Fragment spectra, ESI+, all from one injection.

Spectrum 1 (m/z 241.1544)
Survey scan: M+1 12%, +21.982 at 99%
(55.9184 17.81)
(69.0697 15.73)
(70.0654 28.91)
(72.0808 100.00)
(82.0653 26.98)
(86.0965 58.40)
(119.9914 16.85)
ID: Ion formula C12H21N2O3+; adduct and structure open. Retention 6.3 min. CE 50.
Annotated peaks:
- 86.0965 = C5H12N+ (loss of C7H9NO3)
- 82.0653 = C5H8N+ (loss of C7H13NO3)
- 72.0808 = C4H10N+ (loss of C8H11NO3)
- 70.0654 = C4H8N+ (loss of C8H13NO3)
- 69.0697 = C5H9+ (loss of C7H12N2O3)

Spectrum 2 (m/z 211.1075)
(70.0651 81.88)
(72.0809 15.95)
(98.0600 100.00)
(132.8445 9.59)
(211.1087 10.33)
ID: Ion formula C10H15N2O3+; adduct and structure open. Retention 6.3 min. CE 50.
Annotated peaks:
- 211.1087 = precursor
- 98.0600 = C5H8NO+ (loss of C5H7NO2)
- 72.0809 = C4H10N+ (loss of C6H5NO3)
- 70.0651 = C4H8N+ (loss of C6H7NO3)

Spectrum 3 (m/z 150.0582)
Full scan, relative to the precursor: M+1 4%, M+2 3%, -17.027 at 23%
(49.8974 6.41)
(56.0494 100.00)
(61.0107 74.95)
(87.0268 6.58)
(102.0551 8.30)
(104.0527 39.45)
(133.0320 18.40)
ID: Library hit: Methionine; C5H11NO2S; [M+H]+; CSCCC(N)C(=O)O. No standard was run, so an isomer is possible. Retention 6.3 min. CE 50.
Annotated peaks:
- 133.0320 = C5H9O2S+ (loss of NH3)
- 104.0527 = C4H10NS+ (loss of CH2O2)
- 102.0551 = C4H8NO2+ (loss of CH4S)
- 61.0107 = C2H5S+ (loss of C3H7NO2)
- 56.0494 = C3H6N+ (loss of C2H6O2S)

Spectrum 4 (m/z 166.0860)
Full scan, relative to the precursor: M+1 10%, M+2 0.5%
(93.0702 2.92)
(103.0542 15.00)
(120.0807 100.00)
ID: Phenylalanine, C9H11NO2, [M+H]+, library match (level 2). SMILES c1cccc(CC(N)C(=O)O)c1. Retention 6.3 min. CE 50.
Annotated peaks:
- 120.0807 = C8H10N+ (loss of CH2O2)
- 103.0542 = C8H7+ (loss of CH5NO2)
- 93.0702 = C7H9+ (loss of C2H3NO2)

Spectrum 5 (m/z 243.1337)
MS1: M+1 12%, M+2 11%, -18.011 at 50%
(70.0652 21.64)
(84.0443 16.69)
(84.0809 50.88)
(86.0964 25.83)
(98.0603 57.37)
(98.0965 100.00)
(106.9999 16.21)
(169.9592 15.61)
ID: Ion formula C11H19N2O4+; adduct and structure open. Retention 6.3 min. CE 50.
Annotated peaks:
- 98.0965 = C6H12N+ (loss of C5H7NO4)
- 98.0603 = C5H8NO+ (loss of C6H11NO3)
- 86.0964 = C5H12N+ (loss of C6H7NO4)
- 84.0809 = C5H10N+ (loss of C6H9NO4)
- 84.0443 = C4H6NO+ (loss of C7H13NO3)
- 70.0652 = C4H8N+ (loss of C7H11NO4)

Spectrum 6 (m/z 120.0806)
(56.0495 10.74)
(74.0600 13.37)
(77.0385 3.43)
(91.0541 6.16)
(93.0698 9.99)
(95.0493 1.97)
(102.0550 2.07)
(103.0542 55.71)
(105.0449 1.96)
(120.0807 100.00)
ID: Ion formula C8H10N+; adduct and structure open. Possibly formed in the source. Retention 6.3 min. CE 50.
Annotated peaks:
- 120.0807 = precursor
- 103.0542 = C8H7+ (loss of NH3)
- 93.0698 = C7H9+ (loss of HCN)
- 91.0541 = C7H7+ (loss of CH3N)
- 77.0385 = C6H5+ (loss of C2H5N)
- 56.0495 = C3H6N+ (loss of C5H4)

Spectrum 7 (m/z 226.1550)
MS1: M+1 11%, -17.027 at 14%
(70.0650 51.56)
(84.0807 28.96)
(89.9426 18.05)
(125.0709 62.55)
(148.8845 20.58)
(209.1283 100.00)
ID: Likely formula C11H19N3O2 ([M+H]+, ion C11H20N3O2+). Retention 6.3 min. CE 50.
Annotated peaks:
- 209.1283 = C11H17N2O2+ (loss of NH3)
- 125.0709 = C6H9N2O+ (loss of C5H11NO)
- 84.0807 = C5H10N+ (loss of C6H10N2O2)
- 70.0650 = C4H8N+ (loss of C7H12N2O2)
Candidates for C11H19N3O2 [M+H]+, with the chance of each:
- NCCCCC1NC(=O)C2CCCN2C1=O: 30%
- none of these: 70%

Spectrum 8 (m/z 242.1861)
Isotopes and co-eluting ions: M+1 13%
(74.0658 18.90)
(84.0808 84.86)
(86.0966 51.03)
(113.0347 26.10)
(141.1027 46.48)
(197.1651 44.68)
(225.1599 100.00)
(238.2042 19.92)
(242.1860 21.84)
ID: Likely formula C12H23N3O2 ([M+H]+, ion C12H24N3O2+). Retention 6.3 min. CE 50.
Annotated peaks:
- 242.1860 = precursor
- 225.1599 = C12H21N2O2+ (loss of NH3)
- 197.1651 = C11H21N2O+ (loss of CH3NO)
- 141.1027 = C7H13N2O+ (loss of C5H11NO)
- 113.0347 = C4H5N2O2+ (loss of C8H19N)
- 86.0966 = C5H12N+ (loss of C7H12N2O2)
- 84.0808 = C5H10N+ (loss of C7H14N2O2)
Candidates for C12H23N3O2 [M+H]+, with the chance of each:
- 3-(4-aminobutyl)-6-(2-methylpropyl)piperazine-2,5-dione, CC(C)CC1NC(=O)C(CCCCN)NC1=O: 22%
- 3-(4-aminobutyl)-6-[(2S)-butan-2-yl]piperazine-2,5-dione, CCC(C)C1NC(=O)C(CCCCN)NC1=O (in silico): 10%
- none of these: 68%

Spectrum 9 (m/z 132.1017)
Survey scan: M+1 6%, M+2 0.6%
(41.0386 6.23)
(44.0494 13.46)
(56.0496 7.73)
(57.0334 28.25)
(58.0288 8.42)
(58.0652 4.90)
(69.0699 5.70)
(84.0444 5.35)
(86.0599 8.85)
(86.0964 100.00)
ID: Ion formula C6H14NO2+; adduct and structure open. Retention 6.4 min. CE 50.
Annotated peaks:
- 86.0964 = C5H12N+ (loss of CH2O2)
- 86.0599 = C4H8NO+ (loss of C2H6O)
- 84.0444 = C4H6NO+ (loss of C2H8O)
- 69.0699 = C5H9+ (loss of CH5NO2)
- 58.0652 = C3H8N+ (loss of C3H6O2)
- 58.0288 = C2H4NO+ (loss of C4H10O)
- 57.0334 = C3H5O+ (loss of C3H9NO)
- 56.0496 = C3H6N+ (loss of C3H8O2)
- 44.0494 = C2H6N+ (loss of C4H8O2)
- 41.0386 = C3H5+ (loss of C3H9NO2)

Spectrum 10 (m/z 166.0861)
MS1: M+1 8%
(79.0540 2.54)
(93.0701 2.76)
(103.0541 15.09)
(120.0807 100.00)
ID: [M+H]+, C9H11NO2, O=C(O)C(N)Cc1ccccc1, Phenylalanine [level 2] No standard was run, so an isomer is possible. Retention 6.4 min. CE 50.
Annotated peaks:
- 120.0807 = C8H10N+ (loss of CH2O2)
- 103.0541 = C8H7+ (loss of CH5NO2)
- 93.0701 = C7H9+ (loss of C2H3NO2)
- 79.0540 = C6H7+ (loss of C3H5NO2)

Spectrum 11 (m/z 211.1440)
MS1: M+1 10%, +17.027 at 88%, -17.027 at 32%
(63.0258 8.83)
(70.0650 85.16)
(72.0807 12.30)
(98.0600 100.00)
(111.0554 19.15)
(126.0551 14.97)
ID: Ion formula C11H19N2O2+; adduct and structure open. Retention 6.3 min. CE 50.
Annotated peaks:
- 126.0551 = C6H8NO2+ (loss of C5H11N)
- 111.0554 = C5H7N2O+ (loss of C6H12O)
- 98.0600 = C5H8NO+ (loss of C6H11NO)
- 72.0807 = C4H10N+ (loss of C7H9NO2)
- 70.0650 = C4H8N+ (loss of C7H11NO2)

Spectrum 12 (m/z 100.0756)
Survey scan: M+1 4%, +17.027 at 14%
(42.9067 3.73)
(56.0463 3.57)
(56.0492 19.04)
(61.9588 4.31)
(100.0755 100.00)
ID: Ion formula C5H10NO+; adduct and structure open. Retention 6.3 min. CE 50.
Annotated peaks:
- 100.0755 = precursor
- 56.0492 = C3H6N+ (loss of C2H4O)

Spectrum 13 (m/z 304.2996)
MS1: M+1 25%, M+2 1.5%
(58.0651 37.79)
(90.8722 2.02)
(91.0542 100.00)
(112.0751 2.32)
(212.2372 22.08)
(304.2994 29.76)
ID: Benzododecinium, CCCCCCCCCCCC[N+](C)(C)Cc1ccccc1 or a close isomer (C21H38N, [M]+). Likely class: Benzene and substituted derivatives. Retention 6.3 min. CE 50.
Annotated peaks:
- 304.2994 = precursor
- 212.2372 = C14H30N+ (loss of C7H8)
- 91.0542 = C7H7+
- 58.0651 = C3H8N+
Candidates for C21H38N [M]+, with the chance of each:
- Benzododecinium, CCCCCCCCCCCC[N+](C)(C)Cc1ccccc1: 97%
- none of these: 3%

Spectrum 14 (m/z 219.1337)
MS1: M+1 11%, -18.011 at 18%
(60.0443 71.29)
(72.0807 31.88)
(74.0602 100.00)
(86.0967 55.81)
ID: Likely formula C9H18N2O4 ([M+H]+, ion C9H19N2O4+). Likely class: Carboxylic acids and derivatives. Retention 6.3 min. CE 50.
Annotated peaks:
- 86.0967 = C5H12N+ (loss of C4H7NO4)
- 74.0602 = C3H8NO+ (loss of C6H11NO3)
- 72.0807 = C4H10N+ (loss of C5H9NO4)
- 60.0443 = C2H6NO+ (loss of C7H13NO3)

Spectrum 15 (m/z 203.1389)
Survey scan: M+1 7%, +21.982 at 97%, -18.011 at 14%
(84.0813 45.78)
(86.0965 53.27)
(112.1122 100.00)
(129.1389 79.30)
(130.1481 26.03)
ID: Ion formula C9H19N2O3+; adduct and structure open. Retention 6.3 min. CE 50.
Annotated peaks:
- 129.1389 = C7H17N2+ (loss of C2H2O3)
- 112.1122 = C7H14N+ (loss of C2H5NO3)
- 86.0965 = C5H12N+ (loss of C4H7NO3)
- 84.0813 = C5H10N+ (loss of C4H9NO3)

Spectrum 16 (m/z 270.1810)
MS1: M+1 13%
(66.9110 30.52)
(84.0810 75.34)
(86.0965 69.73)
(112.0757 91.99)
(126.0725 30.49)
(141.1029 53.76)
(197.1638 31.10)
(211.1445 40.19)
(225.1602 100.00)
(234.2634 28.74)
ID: Ion formula C13H24N3O3+; adduct and structure open. Retention 6.4 min. CE 50.
Annotated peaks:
- 225.1602 = C12H21N2O2+ (loss of CH3NO)
- 211.1445 = C11H19N2O2+ (loss of C2H5NO)
- 141.1029 = C7H13N2O+ (loss of C6H11NO2)
- 112.0757 = C6H10NO+ (loss of C7H14N2O2)
- 86.0965 = C5H12N+ (loss of C8H12N2O3)
- 84.0810 = C5H10N+ (loss of C8H14N2O3)

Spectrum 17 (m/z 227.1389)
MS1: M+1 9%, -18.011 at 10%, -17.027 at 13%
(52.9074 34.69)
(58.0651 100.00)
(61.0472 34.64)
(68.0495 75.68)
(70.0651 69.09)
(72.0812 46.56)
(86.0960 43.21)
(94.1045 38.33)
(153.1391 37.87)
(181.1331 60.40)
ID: Likely formula C11H18N2O3 ([M+H]+, ion C11H19N2O3+). Retention 6.3 min. CE 50.
Annotated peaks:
- 181.1331 = C10H17N2O+ (loss of CH2O2)
- 153.1391 = C9H17N2+ (loss of C2H2O3)
- 86.0960 = C5H12N+ (loss of C6H7NO3)
- 72.0812 = C4H10N+ (loss of C7H9NO3)
- 70.0651 = C4H8N+ (loss of C7H11NO3)
- 68.0495 = C4H6N+ (loss of C7H13NO3)
- 58.0651 = C3H8N+ (loss of C8H11NO3)
Candidates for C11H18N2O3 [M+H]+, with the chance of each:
- cyclo(L-Leu-L-4-Hyp), CC(C)CC1NC(=O)C2CC(O)CN2C1=O: 12%
- CC(C)CC1NC(=O)C2C(O)CCN2C1=O: 10%
- CCC(C)C1NC(=O)C2C(O)CCN2C1=O: 7%
- CCC(C)C1NC(=O)C2CCC(O)N2C1=O: 4%
- Staphyloamide A, CCC(C)C1NC(=O)C2(O)CCCN2C1=O: 4%
- none of these: 63%

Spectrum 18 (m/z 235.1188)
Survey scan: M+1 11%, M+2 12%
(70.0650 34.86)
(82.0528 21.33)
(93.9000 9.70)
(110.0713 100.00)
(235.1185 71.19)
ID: [M+H]+ of C11H14N4O2: Cyclo(his-pro), O=C1C(Cc2cnc[nH]2)N=C(O)C2CCCN12. Retention 6.3 min. CE 50.
Annotated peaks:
- 235.1185 = precursor
- 110.0713 = C5H8N3+ histidine immonium
- 70.0650 = C4H8N+ pyrrolinium (proline/pyrrolidine immonium)
Candidates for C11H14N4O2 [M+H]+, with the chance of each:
- Cyclo(his-pro), O=C1C(Cc2cnc[nH]2)N=C(O)C2CCCN12: 96%
- none of these: 4%

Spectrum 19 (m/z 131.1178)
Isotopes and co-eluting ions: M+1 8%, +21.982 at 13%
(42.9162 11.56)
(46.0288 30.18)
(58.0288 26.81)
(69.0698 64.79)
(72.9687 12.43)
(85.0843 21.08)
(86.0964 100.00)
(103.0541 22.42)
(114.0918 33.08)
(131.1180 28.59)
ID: Likely formula C6H14N2O ([M+H]+, ion C6H15N2O+). Retention 6.3 min. CE 50.
Annotated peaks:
- 131.1180 = precursor
- 114.0918 = C6H12NO+ (loss of NH3)
- 86.0964 = C5H12N+ (loss of CH3NO)
- 69.0698 = C5H9+ (loss of CH6N2O)
- 58.0288 = C2H4NO+ (loss of C4H11N)
- 46.0288 = CH4NO+ (loss of C5H11N)
Candidates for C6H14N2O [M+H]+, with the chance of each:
- N-(5-aminopentyl)formamide, NCCCCCNC=O: 45%
- none of these: 55%

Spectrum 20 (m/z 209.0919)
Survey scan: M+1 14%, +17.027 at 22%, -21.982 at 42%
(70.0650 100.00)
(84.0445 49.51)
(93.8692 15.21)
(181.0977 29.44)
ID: Ion formula C10H13N2O3+; adduct and structure open. Retention 6.3 min. CE 50.
Annotated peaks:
- 181.0977 = C9H13N2O2+ (loss of CO)
- 84.0445 = C4H6NO+ (loss of C6H7NO2)
- 70.0650 = C4H8N+ (loss of C6H5NO3)
Candidates, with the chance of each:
- 1,7-diazatricyclo[7.3.0.03,7]dodecane-2,6,8-trione, O=C1C2CCC(=O)N2C(=O)C2CCCN12 as [M+H]+: 21%
- Cyclo(Pro-Glu), O=C(O)CCC1NC(=O)C2CCCN2C1=O as [M+H-H2O]+: 10%
- PyroGlu-Pro, O=C1CCC(C(=O)N2CCCC2C(=O)O)N1 as [M+H-H2O]+: 6%
- none of these: 63%

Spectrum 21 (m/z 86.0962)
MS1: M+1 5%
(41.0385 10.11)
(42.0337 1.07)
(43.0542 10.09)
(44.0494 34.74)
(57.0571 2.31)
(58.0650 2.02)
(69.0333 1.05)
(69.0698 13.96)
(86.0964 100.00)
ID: Ion formula C5H12N+; adduct and structure open. Possibly formed in the source. Retention 6.3 min. CE 50.
Annotated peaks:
- 86.0964 = precursor
- 69.0698 = C5H9+ (loss of NH3)
- 58.0650 = C3H8N+ (loss of C2H4)
- 44.0494 = C2H6N+ (loss of C3H6)
- 43.0542 = C3H7+ (loss of C2H5N)
- 41.0385 = C3H5+ (loss of C2H7N)

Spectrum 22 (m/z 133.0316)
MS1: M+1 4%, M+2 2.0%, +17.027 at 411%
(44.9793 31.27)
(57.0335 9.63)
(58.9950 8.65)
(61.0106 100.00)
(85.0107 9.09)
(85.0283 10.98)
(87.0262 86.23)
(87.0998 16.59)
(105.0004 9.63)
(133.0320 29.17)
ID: Ion formula C5H9O2S+; adduct and structure open. Retention 6.3 min. CE 50.
Annotated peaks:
- 133.0320 = precursor
- 105.0004 = C3H5O2S+ (loss of C2H4)
- 87.0262 = C4H7S+ (loss of CH2O2)
- 85.0283 = C4H5O2+ (loss of CH4S)
- 85.0107 = C4H5S+ (loss of CH4O2)
- 61.0106 = C2H5S+ (loss of C3H4O2)
- 58.9950 = C2H3S+ (loss of C3H6O2)
- 57.0335 = C3H5O+ (loss of C2H4OS)
- 44.9793 = CHS+ (loss of C4H8O2)

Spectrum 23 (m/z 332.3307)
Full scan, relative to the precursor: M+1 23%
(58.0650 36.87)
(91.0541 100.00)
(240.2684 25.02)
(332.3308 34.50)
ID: Benzyl-dimethyl-tetradecylammonium, CCCCCCCCCCCCCC[N+](C)(C)Cc1ccccc1 or a close isomer (C23H42N, [M]+). Likely class: Benzene and substituted derivatives. Retention 6.3 min. CE 50.
Annotated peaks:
- 332.3308 = precursor
- 240.2684 = C16H34N+ (loss of C7H8)
- 91.0541 = C7H7+
- 58.0650 = C3H8N+
Candidates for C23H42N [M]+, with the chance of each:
- Benzyl-dimethyl-tetradecylammonium, CCCCCCCCCCCCCC[N+](C)(C)Cc1ccccc1: 97%
- none of these: 3%

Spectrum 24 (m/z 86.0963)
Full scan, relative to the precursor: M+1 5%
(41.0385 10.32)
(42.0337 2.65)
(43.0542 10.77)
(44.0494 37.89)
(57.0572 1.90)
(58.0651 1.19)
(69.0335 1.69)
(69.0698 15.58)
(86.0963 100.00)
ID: Ion formula C5H12N+; adduct and structure open. Possibly formed in the source. Retention 6.4 min. CE 50.
Annotated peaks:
- 86.0963 = precursor
- 69.0698 = C5H9+ (loss of NH3)
- 44.0494 = C2H6N+ (loss of C3H6)
- 43.0542 = C3H7+ (loss of C2H5N)
- 42.0337 = C2H4N+ (loss of C3H8)
- 41.0385 = C3H5+ (loss of C2H7N)

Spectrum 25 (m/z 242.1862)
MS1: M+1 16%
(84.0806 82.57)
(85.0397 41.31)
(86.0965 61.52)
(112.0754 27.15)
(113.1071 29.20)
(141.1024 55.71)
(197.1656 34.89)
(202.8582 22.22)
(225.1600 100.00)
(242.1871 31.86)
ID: Likely formula C12H23N3O2 ([M+H]+, ion C12H24N3O2+). Retention 6.4 min. CE 50.
Annotated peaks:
- 242.1871 = precursor
- 225.1600 = C12H21N2O2+ (loss of NH3)
- 197.1656 = C11H21N2O+ (loss of CH3NO)
- 141.1024 = C7H13N2O+ (loss of C5H11NO)
- 113.1071 = C6H13N2+ (loss of C6H11NO2)
- 112.0754 = C6H10NO+ (loss of C6H14N2O)
- 86.0965 = C5H12N+ (loss of C7H12N2O2)
- 85.0397 = C3H5N2O+ (loss of C9H19NO)
- 84.0806 = C5H10N+ (loss of C7H14N2O2)
Candidates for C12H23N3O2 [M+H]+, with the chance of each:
- 3-(4-aminobutyl)-6-(2-methylpropyl)piperazine-2,5-dione, CC(C)CC1NC(=O)C(CCCCN)NC1=O: 34%
- 3-(4-aminobutyl)-6-[(2S)-butan-2-yl]piperazine-2,5-dione, CCC(C)C1NC(=O)C(CCCCN)NC1=O (in silico): 12%
- none of these: 54%

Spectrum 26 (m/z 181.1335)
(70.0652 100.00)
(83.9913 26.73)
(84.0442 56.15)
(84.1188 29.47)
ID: Ion formula C10H17N2O+; adduct and structure open. Retention 6.3 min. CE 50.
Annotated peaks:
- 84.0442 = C4H6NO+ (loss of C6H11N)
- 70.0652 = C4H8N+ (loss of C6H9NO)

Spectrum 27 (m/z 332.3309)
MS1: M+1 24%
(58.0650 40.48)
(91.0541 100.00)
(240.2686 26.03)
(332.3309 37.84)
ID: Ion formula C23H42N+; adduct and structure open. Retention 6.4 min. CE 50.
Annotated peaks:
- 332.3309 = precursor
- 240.2686 = C16H34N+ (loss of C7H8)
- 91.0541 = C7H7+
- 58.0650 = C3H8N+

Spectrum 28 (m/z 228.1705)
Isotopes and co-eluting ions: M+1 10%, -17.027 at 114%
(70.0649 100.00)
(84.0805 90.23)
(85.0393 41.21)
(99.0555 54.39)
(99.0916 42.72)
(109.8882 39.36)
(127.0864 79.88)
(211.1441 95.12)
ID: Likely formula C11H21N3O2 ([M+H]+, ion C11H22N3O2+). Retention 6.3 min. CE 50.
Annotated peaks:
- 211.1441 = C11H19N2O2+ (loss of NH3)
- 127.0864 = C6H11N2O+ (loss of C5H11NO)
- 99.0916 = C5H11N2+ (loss of C6H11NO2)
- 99.0555 = C4H7N2O+ (loss of C7H15NO)
- 85.0393 = C3H5N2O+ (loss of C8H17NO)
- 84.0805 = C5H10N+ (loss of C6H12N2O2)
- 70.0649 = C4H8N+ (loss of C7H14N2O2)

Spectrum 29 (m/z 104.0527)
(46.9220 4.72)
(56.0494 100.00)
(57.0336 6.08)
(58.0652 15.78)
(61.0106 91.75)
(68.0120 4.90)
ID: Ion formula C4H10NS+; adduct and structure open. Possibly formed in the source. Retention 6.3 min. CE 50.
Annotated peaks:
- 61.0106 = C2H5S+ (loss of C2H5N)
- 58.0652 = C3H8N+ (loss of CH2S)
- 56.0494 = C3H6N+ (loss of CH4S)

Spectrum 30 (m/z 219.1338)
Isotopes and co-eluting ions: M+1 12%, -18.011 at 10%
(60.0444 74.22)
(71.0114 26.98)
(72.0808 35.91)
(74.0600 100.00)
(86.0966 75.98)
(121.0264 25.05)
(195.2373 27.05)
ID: Likely formula C9H18N2O4 ([M+H]+, ion C9H19N2O4+). Retention 6.4 min. CE 50.
Annotated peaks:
- 86.0966 = C5H12N+ (loss of C4H7NO4)
- 74.0600 = C3H8NO+ (loss of C6H11NO3)
- 72.0808 = C4H10N+ (loss of C5H9NO4)
- 60.0444 = C2H6NO+ (loss of C7H13NO3)

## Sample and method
Sample origin: Escherichia coli
MS platform: Thermo Orbitrap Exploris 240
This injection: material: culture supernatant; time: 4 h; dose: 4x MIC; strain: clinical isolate
Dataset: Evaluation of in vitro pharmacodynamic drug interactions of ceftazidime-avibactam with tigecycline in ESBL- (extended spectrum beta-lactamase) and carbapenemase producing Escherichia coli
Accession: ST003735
